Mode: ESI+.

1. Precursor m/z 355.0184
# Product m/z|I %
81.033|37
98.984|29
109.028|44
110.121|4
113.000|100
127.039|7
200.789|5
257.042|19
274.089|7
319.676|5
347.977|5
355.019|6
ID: Likely formula C7H16O12P2 ([M+H]+, ion C7H17O12P2+). Likely class: Organooxygen compounds. It comes off at 1.4 min.
Structure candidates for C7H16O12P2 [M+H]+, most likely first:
  COP(=O)(O)OC1C(O)C(O)C(O)C(O)C1OP(=O)(O)O (in silico) 0.11
  COP(=O)(O)OC1C(O)C(O)C(OP(=O)(O)O)C(O)C1O (in silico) 0.05
  COP(=O)(O)OC1C(O)C(O)C(O)C(OP(=O)(O)O)C1O (in silico) 0.05
  something else 0.79
Fragment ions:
  m/z 81.033 C5H5O+
  m/z 98.984 H4O4P+
  m/z 109.028 C6H5O2+
  m/z 113.000 CH6O4P+
  m/z 127.039 C6H7O3+
  m/z 257.042 C7H14O8P+ (H3PO4 lost)
  m/z 355.019 precursor

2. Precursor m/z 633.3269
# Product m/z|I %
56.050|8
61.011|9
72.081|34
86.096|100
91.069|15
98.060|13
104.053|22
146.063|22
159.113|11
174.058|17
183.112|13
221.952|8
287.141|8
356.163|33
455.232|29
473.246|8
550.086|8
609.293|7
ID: Likely formula C27H48N6O9S ([M+H]+, ion C27H49N6O9S+). Likely class: Carboxylic acids and derivatives. It comes off at 4.7 min.
Structure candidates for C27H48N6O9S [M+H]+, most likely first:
  CSCCC(NC(C)=O)C(=O)NC(CC(C)C)C(=O)NC(CO)C(=O)NC(C(=O)NC(C)C(=O)NC(C)C(=O)O)C(C)C (in silico) 0.11
  something else 0.89
Fragment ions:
  m/z 56.050 C3H6N+
  m/z 61.011 C2H5S+
  m/z 72.081 C4H10N+
  m/z 86.096 C5H12N+
  m/z 98.060 C5H8NO+
  m/z 104.053 C4H10NS+
  m/z 146.063 C6H12NOS+
  m/z 159.113 C7H15N2O2+
  m/z 174.058 C7H12NO2S+
  m/z 183.112 C9H15N2O2+
  m/z 356.163 C16H26N3O4S+

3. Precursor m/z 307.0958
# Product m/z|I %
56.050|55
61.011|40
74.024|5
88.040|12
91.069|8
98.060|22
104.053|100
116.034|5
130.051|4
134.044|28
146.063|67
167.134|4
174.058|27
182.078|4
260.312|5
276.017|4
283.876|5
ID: Likely formula C11H18N2O6S ([M+H]+, ion C11H19N2O6S+). Likely class: Carboxylic acids and derivatives. It comes off at 2.9 min.
Structure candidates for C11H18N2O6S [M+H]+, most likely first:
  CSCCC(NC(C)=O)C(=O)NC(CC(=O)O)C(=O)O (in silico) 0.23
  something else 0.77
Fragment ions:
  m/z 56.050 C3H6N+
  m/z 61.011 C2H5S+
  m/z 74.024 C2H4NO2+
  m/z 88.040 C3H6NO2+
  m/z 98.060 C5H8NO+
  m/z 104.053 C4H10NS+
  m/z 116.034 C4H6NO3+
  m/z 134.044 C4H8NO4+
  m/z 146.063 C6H12NOS+
  m/z 174.058 C7H12NO2S+

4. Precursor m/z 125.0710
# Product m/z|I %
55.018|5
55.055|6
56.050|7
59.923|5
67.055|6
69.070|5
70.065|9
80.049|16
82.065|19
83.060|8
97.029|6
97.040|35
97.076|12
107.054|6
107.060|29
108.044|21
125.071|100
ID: Ion formula C6H9N2O+; adduct and structure open. It comes off at 1.3 min.
Fragment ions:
  m/z 55.018 C3H3O+ (C3H6N2 lost)
  m/z 55.055 C4H7+ (C2H2N2O lost)
  m/z 56.050 C3H6N+ (C3H3NO lost)
  m/z 67.055 C5H7+ (CH2N2O lost)
  m/z 69.070 C5H9+ (CN2O lost)
  m/z 70.065 C4H8N+ (C2HNO lost)
  m/z 80.049 C5H6N+ (CH3NO lost)
  m/z 82.065 C5H8N+ (HNCO lost)
  m/z 83.060 C4H7N2+ (C2H2O lost)
  m/z 97.040 C4H5N2O+ (C2H4 lost)
  m/z 97.076 C5H9N2+ (CO lost)
  m/z 107.060 C6H7N2+ (H2O lost)
  m/z 108.044 C6H6NO+ (NH3 lost)
  m/z 125.071 precursor

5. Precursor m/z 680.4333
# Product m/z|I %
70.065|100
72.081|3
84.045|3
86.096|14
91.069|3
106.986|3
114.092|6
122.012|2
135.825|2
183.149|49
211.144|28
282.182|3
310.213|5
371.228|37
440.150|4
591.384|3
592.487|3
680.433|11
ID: Likely formula C33H57N7O8 ([M+H]+, ion C33H58N7O8+). It comes off at 4.5 min.
Fragment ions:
  m/z 70.065 C4H8N+
  m/z 86.096 C5H12N+
  m/z 114.092 C6H12NO+
  m/z 183.149 C10H19N2O+
  m/z 211.144 C11H19N2O2+
  m/z 310.213 C16H28N3O3+
  m/z 371.228 C17H31N4O5+
  m/z 680.433 precursor

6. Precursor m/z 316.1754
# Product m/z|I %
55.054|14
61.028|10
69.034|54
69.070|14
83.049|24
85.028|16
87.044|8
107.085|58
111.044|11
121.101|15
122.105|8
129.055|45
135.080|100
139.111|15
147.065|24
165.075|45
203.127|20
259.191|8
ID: Ion formula C15H26NO6+; adduct and structure open. It comes off at 4.5 min.
Fragment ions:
  m/z 55.054 C4H7+
  m/z 61.028 C2H5O2+
  m/z 69.034 C4H5O+
  m/z 69.070 C5H9+
  m/z 83.049 C5H7O+
  m/z 85.028 C4H5O2+
  m/z 87.044 C4H7O2+
  m/z 107.085 C8H11+
  m/z 111.044 C6H7O2+
  m/z 121.101 C9H13+
  m/z 129.055 C6H9O3+
  m/z 135.080 C9H11O+
  m/z 139.111 C9H15O+
  m/z 147.065 C6H11O4+
  m/z 165.075 C6H13O5+
  m/z 203.127 C10H19O4+

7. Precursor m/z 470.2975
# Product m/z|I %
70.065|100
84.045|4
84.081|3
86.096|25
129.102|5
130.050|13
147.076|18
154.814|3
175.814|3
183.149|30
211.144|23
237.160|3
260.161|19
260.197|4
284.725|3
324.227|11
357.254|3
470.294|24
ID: Likely formula C22H39N5O6 ([M+H]+, ion C22H40N5O6+). Likely class: Polypeptides. It comes off at 3.9 min.
Fragment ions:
  m/z 70.065 C4H8N+
  m/z 84.045 C4H6NO+
  m/z 86.096 C5H12N+
  m/z 129.102 C6H13N2O+
  m/z 130.050 C5H8NO3+
  m/z 147.076 C5H11N2O3+
  m/z 183.149 C10H19N2O+
  m/z 211.144 C11H19N2O2+
  m/z 260.197 C12H26N3O3+
  m/z 324.227 C17H30N3O3+
  m/z 470.294 precursor

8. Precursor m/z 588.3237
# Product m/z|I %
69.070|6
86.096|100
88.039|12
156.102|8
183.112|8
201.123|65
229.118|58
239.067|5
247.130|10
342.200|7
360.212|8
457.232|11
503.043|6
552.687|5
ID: Likely formula C26H45N5O10 ([M+H]+, ion C26H46N5O10+). It comes off at 4.6 min.
Structure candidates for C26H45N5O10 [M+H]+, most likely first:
  CC(C)CC(NC(=O)C(CC(=O)O)NC(=O)C(CC(C)C)NC(=O)C(CC(C)C)NC(=O)C(N)CC(=O)O)C(=O)O (in silico) 0.10
  something else 0.90
Fragment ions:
  m/z 69.070 C5H9+
  m/z 86.096 C5H12N+
  m/z 88.039 C3H6NO2+
  m/z 156.102 C8H14NO2+
  m/z 183.112 C9H15N2O2+
  m/z 201.123 C9H17N2O3+
  m/z 229.118 C10H17N2O4+
  m/z 239.067 C10H11N2O5+
  m/z 360.212 C16H30N3O6+
  m/z 457.232 C25H33N2O6+

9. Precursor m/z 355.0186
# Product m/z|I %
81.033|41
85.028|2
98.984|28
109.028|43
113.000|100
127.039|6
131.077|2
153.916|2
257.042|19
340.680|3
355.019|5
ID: Likely formula C7H16O12P2 ([M+H]+, ion C7H17O12P2+). Likely class: Organooxygen compounds. It comes off at 1.9 min.
Structure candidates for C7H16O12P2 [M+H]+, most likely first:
  COP(=O)(O)OC1C(O)C(O)C(O)C(O)C1OP(=O)(O)O (in silico) 0.11
  COP(=O)(O)OC1C(O)C(O)C(OP(=O)(O)O)C(O)C1O (in silico) 0.05
  COP(=O)(O)OC1C(O)C(O)C(O)C(OP(=O)(O)O)C1O (in silico) 0.05
  something else 0.79
Fragment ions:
  m/z 81.033 C5H5O+
  m/z 98.984 H4O4P+
  m/z 109.028 C6H5O2+
  m/z 113.000 CH6O4P+
  m/z 127.039 C6H7O3+
  m/z 257.042 C7H14O8P+ (H3PO4 lost)
  m/z 355.019 precursor

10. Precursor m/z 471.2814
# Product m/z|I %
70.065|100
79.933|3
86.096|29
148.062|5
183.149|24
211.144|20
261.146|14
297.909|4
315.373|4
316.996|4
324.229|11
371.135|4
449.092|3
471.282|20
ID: Likely formula C22H38N4O7 ([M+H]+, ion C22H39N4O7+). It comes off at 4.0 min.
Fragment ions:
  m/z 70.065 C4H8N+
  m/z 86.096 C5H12N+
  m/z 183.149 C10H19N2O+
  m/z 211.144 C11H19N2O2+
  m/z 324.229 C19H32O4+•
  m/z 471.282 precursor

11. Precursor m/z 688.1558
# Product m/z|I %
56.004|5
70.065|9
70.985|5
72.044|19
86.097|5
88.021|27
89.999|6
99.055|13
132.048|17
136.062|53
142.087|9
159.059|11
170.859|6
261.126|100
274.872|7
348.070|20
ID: Best structure, with high confidence: 3'-Dephosphocoenzyme A, CC(C)(COP(=O)(O)OP(=O)(O)OCC1OC(n2cnc3c(N)ncnc32)C(O)C1O)C(O)C(=O)NCCC(=O)NCCS (C21H35N7O13P2S, [M+H]+). Likely class: Purine nucleotides. It comes off at 3.2 min.
Structure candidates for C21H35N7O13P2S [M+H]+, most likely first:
  3'-Dephosphocoenzyme A, CC(C)(COP(=O)(O)OP(=O)(O)OCC1OC(n2cnc3c(N)ncnc32)C(O)C1O)C(O)C(=O)NCCC(=O)NCCS 0.96
  something else 0.04
Fragment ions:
  m/z 70.065 C4H8N+
  m/z 72.044 C3H6NO+
  m/z 86.097 C5H12N+
  m/z 88.021 C3H6NS+
  m/z 99.055 C4H7N2O+
  m/z 132.048 C5H10NOS+
  m/z 136.062 C5H6N5+ protonated adenine
  m/z 142.087 C7H12NO2+
  m/z 159.059 C6H11N2OS+

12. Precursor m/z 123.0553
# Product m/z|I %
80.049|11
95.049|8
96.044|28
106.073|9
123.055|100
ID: Likely formula C6H6N2O ([M+H]+, ion C6H7N2O+). It comes off at 1.7 min.
Structure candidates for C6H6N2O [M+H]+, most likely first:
  Nicotinamide, NC(=O)c1cccnc1 0.44
  Isonicotinamide, NC(=O)c1ccncc1 0.10
  something else 0.46
Fragment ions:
  m/z 80.049 C5H6N+ (HNCO lost)
  m/z 96.044 C5H6NO+ (HCN lost)
  m/z 123.055 precursor

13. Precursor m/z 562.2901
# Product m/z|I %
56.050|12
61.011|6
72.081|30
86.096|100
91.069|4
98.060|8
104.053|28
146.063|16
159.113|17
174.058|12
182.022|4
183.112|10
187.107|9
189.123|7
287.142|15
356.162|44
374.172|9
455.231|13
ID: Likely formula C24H43N5O8S ([M+H]+, ion C24H44N5O8S+). It comes off at 4.7 min.
Structure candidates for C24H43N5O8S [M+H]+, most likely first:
  CSCCC(NC(C)=O)C(=O)NC(CC(C)C)C(=O)NC(CO)C(=O)NC(C(=O)NC(C)C(=O)O)C(C)C (in silico) 0.16
  something else 0.84
Fragment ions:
  m/z 56.050 C3H6N+
  m/z 61.011 C2H5S+
  m/z 72.081 C4H10N+
  m/z 86.096 C5H12N+
  m/z 98.060 C5H8NO+
  m/z 104.053 C4H10NS+
  m/z 146.063 C6H12NOS+
  m/z 159.113 C7H15N2O2+
  m/z 174.058 C7H12NO2S+
  m/z 183.112 C9H15N2O2+
  m/z 187.107 C8H15N2O3+
  m/z 189.123 C8H17N2O3+
  m/z 287.142 C13H23N2O3S+
  m/z 356.162 C16H26N3O4S+
  m/z 455.231 C21H35N4O5S+

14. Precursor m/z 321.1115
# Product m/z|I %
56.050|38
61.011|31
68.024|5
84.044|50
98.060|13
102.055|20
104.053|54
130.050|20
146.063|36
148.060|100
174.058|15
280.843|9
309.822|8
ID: Likely formula C12H20N2O6S ([M+H]+, ion C12H21N2O6S+). Likely class: Carboxylic acids and derivatives. It comes off at 3.2 min.
Structure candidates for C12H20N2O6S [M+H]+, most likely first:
  CSCCC(NC(C)=O)C(=O)NC(CCC(=O)O)C(=O)O (in silico) 0.23
  something else 0.77
Fragment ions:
  m/z 56.050 C3H6N+
  m/z 61.011 C2H5S+
  m/z 84.044 C4H6NO+
  m/z 98.060 C5H8NO+
  m/z 102.055 C4H8NO2+
  m/z 104.053 C4H10NS+
  m/z 130.050 C5H8NO3+
  m/z 146.063 C6H12NOS+
  m/z 148.060 C5H10NO4+
  m/z 174.058 C7H12NO2S+

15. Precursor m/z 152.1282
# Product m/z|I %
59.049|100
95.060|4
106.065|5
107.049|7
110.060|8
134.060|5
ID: Likely formula C6H14O3 ([M+NH4]+, ion C6H18NO3+). Likely class: Organooxygen compounds. It comes off at 3.4 min.
Structure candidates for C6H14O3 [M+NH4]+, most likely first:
  poly(propylene glycol) macromolecule, CC(O)COC(C)CO 0.12
  1,1'-oxydi-2-propanol, CC(O)COCC(C)O 0.12
  2-(1-hydroxypropan-2-yloxy)propan-1-ol, CC(CO)OC(C)CO 0.05
  something else 0.71
Fragment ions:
  m/z 59.049 C3H7O+ (C3H11NO2 lost)

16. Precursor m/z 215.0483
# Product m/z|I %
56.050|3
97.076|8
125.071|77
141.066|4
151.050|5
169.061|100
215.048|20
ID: Tentative composition C8H11N2O3S+. It comes off at 1.4 min.
Fragment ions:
  m/z 97.076 C5H9N2+
  m/z 125.071 C6H9N2O+ (C2H2O2S lost)
  m/z 141.066 C6H9N2O2+ (C2H2OS lost)
  m/z 151.050 C7H7N2O2+ (CH4OS lost)
  m/z 169.061 C7H9N2O3+ (CH2S lost)
  m/z 215.048 precursor

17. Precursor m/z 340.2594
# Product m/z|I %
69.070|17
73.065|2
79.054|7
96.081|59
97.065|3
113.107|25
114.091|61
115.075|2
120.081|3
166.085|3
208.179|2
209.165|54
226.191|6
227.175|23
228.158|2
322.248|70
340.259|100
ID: Ion formula C18H34N3O3+; adduct and structure open. Likely class: Lactams. It comes off at 3.9 min.
Fragment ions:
  m/z 69.070 C5H9+
  m/z 79.054 C6H7+
  m/z 96.081 C6H10N+
  m/z 97.065 C6H9O+
  m/z 113.107 C6H13N2+
  m/z 114.091 C6H12NO+
  m/z 120.081 C8H10N+
  m/z 209.165 C12H21N2O+
  m/z 226.191 C12H24N3O+
  m/z 227.175 C12H23N2O2+
  m/z 322.248 C18H32N3O2+ (H2O lost)
  m/z 340.259 precursor

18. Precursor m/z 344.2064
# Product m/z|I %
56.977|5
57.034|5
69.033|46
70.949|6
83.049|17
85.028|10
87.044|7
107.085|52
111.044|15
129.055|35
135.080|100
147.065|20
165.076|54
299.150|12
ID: Tentative composition C17H30NO6+. It comes off at 4.5 min.
Fragment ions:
  m/z 57.034 C3H5O+
  m/z 69.033 C4H5O+
  m/z 83.049 C5H7O+
  m/z 85.028 C4H5O2+
  m/z 87.044 C4H7O2+
  m/z 107.085 C8H11+
  m/z 111.044 C6H7O2+
  m/z 129.055 C6H9O3+
  m/z 135.080 C9H11O+
  m/z 147.065 C6H11O4+
  m/z 165.076 C6H13O5+
  m/z 299.150 C15H23O6+ (C2H7N lost)

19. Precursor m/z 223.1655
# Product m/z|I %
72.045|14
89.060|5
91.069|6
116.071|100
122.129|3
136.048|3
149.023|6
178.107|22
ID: Likely formula C9H19NO4 ([M+NH4]+, ion C9H23N2O4+). Likely class: Carboxylic acids and derivatives. It comes off at 3.5 min.
Structure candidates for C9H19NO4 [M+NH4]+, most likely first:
  CCOCCOCCOC(=O)N(C)C (in silico) 0.14
  something else 0.86
Fragment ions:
  m/z 72.045 C3H6NO+
  m/z 89.060 C4H9O2+
  m/z 116.071 C5H10NO2+
  m/z 178.107 C7H16NO4+ (C2H7N lost)

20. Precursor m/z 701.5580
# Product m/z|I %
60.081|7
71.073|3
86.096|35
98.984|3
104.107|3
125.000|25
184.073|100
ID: [M+H]+ of SM 34:2;O2, C39H77N2O6P (rule-based lipid annotation). It comes off at 1.0 min.
Fragment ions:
  m/z 60.081 C3H10N+
  m/z 86.096 C5H12N+
  m/z 125.000 C2H6O4P+
  m/z 184.073 C5H15NO4P+

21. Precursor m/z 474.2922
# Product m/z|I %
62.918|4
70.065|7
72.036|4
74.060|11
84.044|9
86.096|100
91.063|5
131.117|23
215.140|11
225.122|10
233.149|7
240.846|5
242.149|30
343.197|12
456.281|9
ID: Likely formula C21H39N5O7 ([M+H]+, ion C21H40N5O7+). It comes off at 3.8 min.
Fragment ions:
  m/z 70.065 C4H8N+
  m/z 74.060 C3H8NO+
  m/z 84.044 C4H6NO+
  m/z 86.096 C5H12N+
  m/z 131.117 C6H15N2O+
  m/z 225.122 C9H15N5O2+•
  m/z 233.149 C10H21N2O4+
  m/z 242.149 C11H20N3O3+
  m/z 343.197 C15H27N4O5+
  m/z 456.281 C21H38N5O6+ (H2O lost)

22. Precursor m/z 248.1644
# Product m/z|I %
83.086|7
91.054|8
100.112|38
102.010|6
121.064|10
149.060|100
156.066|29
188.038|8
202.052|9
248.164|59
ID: Likely formula C15H21NO2 ([M+H]+, ion C15H22NO2+). It comes off at 4.1 min.
Fragment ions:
  m/z 83.086 C6H11+
  m/z 91.054 C7H7+
  m/z 100.112 C6H14N+
  m/z 121.064 C8H9O+
  m/z 149.060 C9H9O2+ (C6H13N lost)
  m/z 248.164 precursor

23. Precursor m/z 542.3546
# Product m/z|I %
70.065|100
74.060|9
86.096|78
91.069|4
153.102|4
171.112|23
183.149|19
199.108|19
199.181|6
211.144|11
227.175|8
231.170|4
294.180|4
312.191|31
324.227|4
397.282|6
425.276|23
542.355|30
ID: Likely formula C26H47N5O7 ([M+H]+, ion C26H48N5O7+). Likely class: Polypeptides. It comes off at 4.5 min.
Fragment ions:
  m/z 70.065 C4H8N+
  m/z 74.060 C3H8NO+
  m/z 86.096 C5H12N+
  m/z 171.112 C8H15N2O2+
  m/z 183.149 C10H19N2O+
  m/z 199.108 C9H15N2O3+
  m/z 199.181 C11H23N2O+
  m/z 211.144 C11H19N2O2+
  m/z 227.175 C12H23N2O2+
  m/z 231.170 C11H23N2O3+
  m/z 294.180 C15H24N3O3+
  m/z 312.191 C15H26N3O4+
  m/z 324.227 C17H30N3O3+
  m/z 397.282 C20H37N4O4+
  m/z 425.276 C21H37N4O5+
  m/z 542.355 precursor

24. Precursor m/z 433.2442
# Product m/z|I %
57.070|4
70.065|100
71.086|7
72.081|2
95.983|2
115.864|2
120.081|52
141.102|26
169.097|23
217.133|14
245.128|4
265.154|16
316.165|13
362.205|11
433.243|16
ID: Likely formula C22H32N4O5 ([M+H]+, ion C22H33N4O5+). It comes off at 4.1 min.
Structure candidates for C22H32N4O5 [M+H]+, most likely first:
  CC(N)C(=O)N1CCCC1C(=O)NC(Cc1ccccc1)C(=O)NC(C(=O)O)C(C)C (in silico) 0.22
  something else 0.78
Fragment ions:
  m/z 57.070 C4H9+
  m/z 70.065 C4H8N+
  m/z 71.086 C5H11+
  m/z 120.081 C8H10N+
  m/z 141.102 C7H13N2O+
  m/z 169.097 C8H13N2O2+
  m/z 217.133 C13H17N2O+
  m/z 265.154 C14H21N2O3+
  m/z 316.165 C17H22N3O3+
  m/z 433.243 precursor

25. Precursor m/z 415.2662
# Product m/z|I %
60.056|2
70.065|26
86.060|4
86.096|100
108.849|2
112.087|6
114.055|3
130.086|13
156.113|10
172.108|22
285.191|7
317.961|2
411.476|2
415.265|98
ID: Likely formula C18H34N6O5 ([M+H]+, ion C18H35N6O5+). Likely class: Polypeptides. It comes off at 3.8 min.
Fragment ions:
  m/z 70.065 C4H8N+
  m/z 86.060 C4H8NO+
  m/z 86.096 C5H12N+
  m/z 112.087 C5H10N3+
  m/z 130.086 C6H12NO2+
  m/z 156.113 C7H14N3O+
  m/z 172.108 C7H14N3O2+
  m/z 285.191 C13H25N4O3+
  m/z 415.265 precursor

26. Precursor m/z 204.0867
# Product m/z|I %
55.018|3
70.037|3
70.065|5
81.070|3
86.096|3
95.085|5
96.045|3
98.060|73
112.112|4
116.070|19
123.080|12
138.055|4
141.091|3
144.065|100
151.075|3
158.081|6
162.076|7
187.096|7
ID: Ion formula C8H14NO5+; adduct and structure open. Likely class: Carboxylic acids and derivatives. It comes off at 1.1 min.
Fragment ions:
  m/z 70.065 C4H8N+
  m/z 95.085 C7H11+
  m/z 98.060 C5H8NO+
  m/z 116.070 C5H10NO2+ (C3H4O3 lost)
  m/z 144.065 C6H10NO3+ (C2H4O2 lost)
  m/z 158.081 C7H12NO3+ (CH2O2 lost)
  m/z 162.076 C6H12NO4+ (C2H2O lost)

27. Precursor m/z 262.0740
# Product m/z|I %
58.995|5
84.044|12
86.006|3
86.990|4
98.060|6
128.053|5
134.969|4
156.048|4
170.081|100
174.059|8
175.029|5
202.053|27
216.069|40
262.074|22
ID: Tentative composition C10H16NO5S+. It comes off at 4.7 min.
Fragment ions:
  m/z 58.995 C2H3S+
  m/z 84.044 C4H6NO+
  m/z 98.060 C5H8NO+
  m/z 128.053 C6H10NS+
  m/z 170.081 C8H12NO3+ (C2H4O2S lost)
  m/z 174.059 C7H12NO2S+ (C3H4O3 lost)
  m/z 202.053 C8H12NO3S+ (C2H4O2 lost)
  m/z 216.069 C9H14NO3S+ (CH2O2 lost)
  m/z 262.074 precursor

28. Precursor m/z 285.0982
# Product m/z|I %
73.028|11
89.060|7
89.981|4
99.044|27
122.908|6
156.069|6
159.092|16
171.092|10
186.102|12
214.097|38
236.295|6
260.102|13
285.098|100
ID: Tentative composition C14H13N4O3+. It comes off at 3.6 min.
Structure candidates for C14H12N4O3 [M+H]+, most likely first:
  Cc1cc2nc3c(=O)[nH]c(=O)nc-3n(CC=O)c2cc1C 0.11
  something else 0.89
Fragment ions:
  m/z 73.028 C3H5O2+
  m/z 99.044 C5H7O2+
  m/z 156.069 C10H8N2+•
  m/z 159.092 C10H11N2+
  m/z 171.092 C11H11N2+
  m/z 186.102 C11H12N3+ (C3HNO3 lost)
  m/z 214.097 C12H12N3O+ (C2HNO2 lost)
  m/z 285.098 precursor

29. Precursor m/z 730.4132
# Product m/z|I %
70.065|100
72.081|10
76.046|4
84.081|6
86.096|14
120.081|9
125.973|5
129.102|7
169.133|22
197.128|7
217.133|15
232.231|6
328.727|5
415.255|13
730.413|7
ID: Likely formula C36H55N7O9 ([M+H]+, ion C36H56N7O9+). Likely class: Polypeptides. It comes off at 4.4 min.
Fragment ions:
  m/z 70.065 C4H8N+
  m/z 72.081 C4H10N+
  m/z 84.081 C5H10N+
  m/z 86.096 C5H12N+
  m/z 120.081 C8H10N+
  m/z 129.102 C6H13N2O+
  m/z 169.133 C9H17N2O+
  m/z 197.128 C10H17N2O2+
  m/z 217.133 C13H17N2O+
  m/z 415.255 C19H35N4O6+
  m/z 730.413 precursor

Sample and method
Sample origin: Mus musculus
Instrument: Q Exactive
Genotype: Baat knockout
Material: feces
Extract: 70% methanol
Project: BAAT knockout mouse metabolome
